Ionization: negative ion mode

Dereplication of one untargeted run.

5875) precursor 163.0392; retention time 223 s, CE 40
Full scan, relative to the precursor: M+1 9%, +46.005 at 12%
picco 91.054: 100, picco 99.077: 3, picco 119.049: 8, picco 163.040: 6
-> Ion formula C9H7O3-; adduct and structure open. May be an in-source fragment.
Assigned peaks: 163.040 = C9H7O3- (precursor); 119.049 = C8H7O-; 91.054 = C7H7-

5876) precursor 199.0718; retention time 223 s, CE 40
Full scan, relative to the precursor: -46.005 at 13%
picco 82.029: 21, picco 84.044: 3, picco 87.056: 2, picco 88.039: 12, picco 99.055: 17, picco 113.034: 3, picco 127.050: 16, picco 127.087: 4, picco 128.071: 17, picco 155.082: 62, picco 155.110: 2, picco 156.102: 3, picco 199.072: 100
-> Ion formula C8H11N2O4-; adduct and structure open. Class: Carboxylic acids and derivatives. May be an in-source fragment.
Assigned peaks: 199.072 = C8H11N2O4- (precursor); 155.082 = C7H11N2O2-; 128.071 = C6H10NO2-; 127.087 = C6H11N2O-; 127.050 = C5H7N2O2-; 113.034 = C4H5N2O2-; 99.055 = C4H7N2O-; 88.039 = C3H6NO2-; 84.044 = C4H6NO-; 82.029 = C4H4NO-

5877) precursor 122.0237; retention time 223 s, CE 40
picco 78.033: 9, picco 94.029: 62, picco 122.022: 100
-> Ion C6H4NO2-, likely [M-H]- of C6H5NO2; structure open.
Ranked candidates for C6H5NO2 [M-H]-: Isonicotinic acid, O=C(O)c1ccncc1 24%; nicotinic acid, O=C(O)c1cccnc1 10%; 1,4-dihydrofuro[3,4-b]pyrrol-6-one, O=C1OCc2cc[nH]c21 10%; 2-hydroxy-4-iminocyclohexa-2,5-dien-1-one, N=C1C=CC(=O)C(O)=C1 6%; 1H-pyrrole-2,5-dicarbaldehyde, O=Cc1ccc(C=O)[nH]1 5%; not listed 45%
Assigned peaks: 122.022 = C6H4NO2- (precursor); 94.029 = C5H4NO-; 78.033 = C5H4N-

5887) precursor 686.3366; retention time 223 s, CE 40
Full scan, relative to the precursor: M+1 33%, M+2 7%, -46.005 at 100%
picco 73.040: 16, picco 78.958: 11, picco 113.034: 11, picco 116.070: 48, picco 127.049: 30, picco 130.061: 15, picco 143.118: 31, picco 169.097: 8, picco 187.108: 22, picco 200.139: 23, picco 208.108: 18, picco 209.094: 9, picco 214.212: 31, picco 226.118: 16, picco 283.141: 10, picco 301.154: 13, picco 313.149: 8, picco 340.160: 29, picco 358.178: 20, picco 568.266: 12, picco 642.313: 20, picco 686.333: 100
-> Ion formula C29H48N7O12-; adduct and structure open. Another ion of the same compound would help confirm this.
Assigned peaks: 686.333 = C29H48N7O12- (precursor); 568.266 = C24H38N7O9-; 301.154 = C17H21N2O3-; 226.118 = C10H16N3O3-; 208.108 = C10H14N3O2-; 200.139 = C9H18N3O2-; 187.108 = C8H15N2O3-; 169.097 = C8H13N2O2-; 143.118 = C7H15N2O-; 130.061 = C4H8N3O2-; 127.049 = C5H7N2O2-; 116.070 = C5H10NO2-; 113.034 = C4H5N2O2-; 73.040 = C2H5N2O-

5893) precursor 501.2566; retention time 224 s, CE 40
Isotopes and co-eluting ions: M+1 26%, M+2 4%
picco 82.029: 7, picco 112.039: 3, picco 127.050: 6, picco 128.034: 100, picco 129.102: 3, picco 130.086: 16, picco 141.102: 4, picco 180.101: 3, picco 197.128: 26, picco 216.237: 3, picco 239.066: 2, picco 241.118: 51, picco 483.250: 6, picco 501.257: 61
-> Ion C22H37N4O9-, likely [M-H]- of C22H38N4O9; structure open.
Assigned peaks: 501.257 = C22H37N4O9- (precursor); 241.118 = C11H17N2O4-; 197.128 = C10H17N2O2-; 141.102 = C7H13N2O-; 130.086 = C6H12NO2-; 128.034 = C5H6NO3-; 127.050 = C5H7N2O2-; 82.029 = C4H4NO-
